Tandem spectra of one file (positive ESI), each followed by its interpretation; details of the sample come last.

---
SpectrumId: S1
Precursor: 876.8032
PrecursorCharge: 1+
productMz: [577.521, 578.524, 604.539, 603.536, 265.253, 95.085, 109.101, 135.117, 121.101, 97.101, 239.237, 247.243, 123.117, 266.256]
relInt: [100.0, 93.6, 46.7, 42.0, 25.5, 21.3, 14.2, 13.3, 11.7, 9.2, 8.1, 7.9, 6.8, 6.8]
[M+NH4]+ of TG 52:2, C55H102O6 (rule-based lipid annotation). Elutes at 28.0 min.
Fragment ions: 603.536 = C39H71O4+; 577.521 = C37H69O4+; 265.253 = C18H33O+; 247.243 = C18H31+; 239.237 = C16H31O+; 135.117 = C10H15+; 123.117 = C9H15+; 121.101 = C9H13+; 109.101 = C8H13+; 97.101 = C7H13+; 95.085 = C7H11+

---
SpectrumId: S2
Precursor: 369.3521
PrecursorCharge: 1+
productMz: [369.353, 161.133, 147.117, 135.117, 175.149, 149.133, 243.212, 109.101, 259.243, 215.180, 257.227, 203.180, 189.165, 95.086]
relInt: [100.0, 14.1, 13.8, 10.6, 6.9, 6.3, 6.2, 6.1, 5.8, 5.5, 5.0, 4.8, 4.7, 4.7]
Ion formula C27H45+; adduct and structure open. Elutes at 28.3 min.
Fragment ions: 369.353 = precursor; 259.243 = C19H31+ loss of C8H14; 257.227 = C19H29+ loss of C8H16; 243.212 = C18H27+ loss of C9H18; 215.180 = C16H23+ loss of C11H22; 203.180 = C15H23+ loss of C12H22; 189.165 = C14H21+ loss of C13H24; 175.149 = C13H19+ loss of C14H26; 161.133 = C12H17+; 149.133 = C11H17+; 147.117 = C11H15+; 135.117 = C10H15+; 109.101 = C8H13+; 95.086 = C7H11+

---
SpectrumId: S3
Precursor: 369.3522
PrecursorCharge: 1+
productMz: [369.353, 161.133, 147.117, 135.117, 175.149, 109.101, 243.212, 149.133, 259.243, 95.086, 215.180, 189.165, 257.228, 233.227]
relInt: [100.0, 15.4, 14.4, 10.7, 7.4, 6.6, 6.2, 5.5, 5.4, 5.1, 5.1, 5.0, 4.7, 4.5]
Ion formula C27H45+; adduct and structure open. Elutes at 28.4 min.
Fragment ions: 369.353 = precursor; 259.243 = C19H31+ loss of C8H14; 257.228 = C19H29+ loss of C8H16; 243.212 = C18H27+ loss of C9H18; 233.227 = C17H29+ loss of C10H16; 215.180 = C16H23+ loss of C11H22; 189.165 = C14H21+ loss of C13H24; 175.149 = C13H19+ loss of C14H26; 161.133 = C12H17+; 149.133 = C11H17+; 147.117 = C11H15+; 135.117 = C10H15+; 109.101 = C8H13+; 95.086 = C7H11+

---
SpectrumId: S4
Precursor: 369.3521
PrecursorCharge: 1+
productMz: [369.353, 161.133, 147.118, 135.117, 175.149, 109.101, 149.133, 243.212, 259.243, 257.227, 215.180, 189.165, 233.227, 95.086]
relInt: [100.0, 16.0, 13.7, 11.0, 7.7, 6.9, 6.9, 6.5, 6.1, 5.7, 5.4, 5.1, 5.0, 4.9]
Ion formula C27H45+; adduct and structure open. Elutes at 28.9 min.
Fragment ions: 369.353 = precursor; 259.243 = C19H31+ loss of C8H14; 257.227 = C19H29+ loss of C8H16; 243.212 = C18H27+ loss of C9H18; 233.227 = C17H29+ loss of C10H16; 215.180 = C16H23+ loss of C11H22; 189.165 = C14H21+ loss of C13H24; 175.149 = C13H19+ loss of C14H26; 161.133 = C12H17+; 149.133 = C11H17+; 147.118 = C11H15+; 135.117 = C10H15+; 109.101 = C8H13+; 95.086 = C7H11+

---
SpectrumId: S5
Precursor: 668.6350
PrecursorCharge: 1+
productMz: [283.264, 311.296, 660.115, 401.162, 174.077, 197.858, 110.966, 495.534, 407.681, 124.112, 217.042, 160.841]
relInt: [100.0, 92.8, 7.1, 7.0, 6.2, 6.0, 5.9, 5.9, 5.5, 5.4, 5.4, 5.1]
Ion formula C45H82NO2+; adduct and structure open. Elutes at 29.0 min.
Fragment ions: 311.296 = C20H39O2+; 283.264 = C18H35O2+

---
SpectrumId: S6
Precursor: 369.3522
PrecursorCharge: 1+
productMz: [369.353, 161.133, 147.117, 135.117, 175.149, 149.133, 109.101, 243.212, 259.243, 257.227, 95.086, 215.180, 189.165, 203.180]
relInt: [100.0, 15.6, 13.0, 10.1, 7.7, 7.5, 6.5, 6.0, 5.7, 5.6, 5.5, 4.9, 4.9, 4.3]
Ion formula C27H45+; adduct and structure open. Elutes at 29.1 min.
Fragment ions: 369.353 = precursor; 259.243 = C19H31+ loss of C8H14; 257.227 = C19H29+ loss of C8H16; 243.212 = C18H27+ loss of C9H18; 215.180 = C16H23+ loss of C11H22; 203.180 = C15H23+ loss of C12H22; 189.165 = C14H21+ loss of C13H24; 175.149 = C13H19+ loss of C14H26; 161.133 = C12H17+; 149.133 = C11H17+; 147.117 = C11H15+; 135.117 = C10H15+; 109.101 = C8H13+; 95.086 = C7H11+

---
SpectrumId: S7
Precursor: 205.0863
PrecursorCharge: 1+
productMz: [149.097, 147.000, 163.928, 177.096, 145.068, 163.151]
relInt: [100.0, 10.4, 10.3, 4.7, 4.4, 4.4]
Ion formula C12H13O3+; adduct and structure open. Elutes at 32.6 min.
Candidates for C12H12O3 [M+H]+, with the chance of each: 4-ethyl-7-methoxycoumarin, CCc1cc(=O)oc2cc(OC)ccc12 19%; other 81%
Fragment ions: 149.097 = C10H13O+ loss of C2O2

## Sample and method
Acquired on: LTQ Velos ETD
Sample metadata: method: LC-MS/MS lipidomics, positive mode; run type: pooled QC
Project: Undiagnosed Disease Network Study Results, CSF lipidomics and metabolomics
